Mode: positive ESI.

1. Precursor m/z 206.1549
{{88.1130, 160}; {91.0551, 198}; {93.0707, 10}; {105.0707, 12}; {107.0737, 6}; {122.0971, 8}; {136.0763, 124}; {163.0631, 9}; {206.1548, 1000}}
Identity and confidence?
Ion C13H20NO+, likely [M+H]+ of C13H19NO; structure open. Class: Benzene and substituted derivatives. Retention 5.8 min.
Ranked candidates for C13H19NO [M+H]+: N-pentyl-2-phenylacetamide, CCCCCNC(=O)Cc1ccccc1 (9%) | N-(2-methylbutyl)-2-phenylacetamide, CCC(C)CNC(=O)Cc1ccccc1 (7%) | not listed (84%)
Peak assignments: 206.1548: C13H20NO+ precursor | 136.0763: C8H10NO+ (C5H10 lost) | 105.0707: C8H9+ | 93.0707: C7H9+ | 91.0551: C7H7+ | 88.1130: C5H14N+

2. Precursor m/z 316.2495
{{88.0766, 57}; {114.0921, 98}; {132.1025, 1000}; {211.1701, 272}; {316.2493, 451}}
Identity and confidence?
Composition C17H34NO4+; not identified further. Class: Fatty Acyls. Retention 5.8 min.
Peak assignments: 316.2493: C17H34NO4+ precursor | 211.1701: C13H23O2+ | 132.1025: C6H14NO2+ | 114.0921: C6H12NO+ | 88.0766: C4H10NO+

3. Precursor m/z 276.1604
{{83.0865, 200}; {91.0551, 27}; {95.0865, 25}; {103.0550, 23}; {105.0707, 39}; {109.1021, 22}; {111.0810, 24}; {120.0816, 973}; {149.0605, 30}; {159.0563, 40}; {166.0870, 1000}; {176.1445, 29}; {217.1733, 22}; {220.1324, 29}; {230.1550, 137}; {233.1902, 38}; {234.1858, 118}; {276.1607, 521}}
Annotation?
Ion C16H22NO3+, likely [M+H]+ of C16H21NO3; structure open. Class: Carboxylic acids and derivatives. Retention 5.8 min.
Ranked candidates for C16H21NO3 [M+H]+: 2-[[(E)-hept-2-enoyl]amino]-3-phenylpropanoic acid, CCCCC=CC(=O)NC(Cc1ccccc1)C(=O)O (24%) | N-(cyclohexylcarbonyl)phenylalanine, O=C(NC(Cc1ccccc1)C(=O)O)C1CCCCC1 (21%) | not listed (55%)
Peak assignments: 276.1607: C16H22NO3+ precursor | 230.1550: C15H20NO+ (CH2O2 lost) | 166.0870: C9H12NO2+ | 120.0816: C8H10N+ | 83.0865: C6H11+

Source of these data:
Organisms in the study include: Epicoccum, Bacillus
Instrument: Q Exactive
Preparation in this study: Crude extracts of 1 L cultures grown for 1 week; analysed on a Q Exactive mass spectrometer.
Time: 1 week
Material: crude extract of culture
Dataset: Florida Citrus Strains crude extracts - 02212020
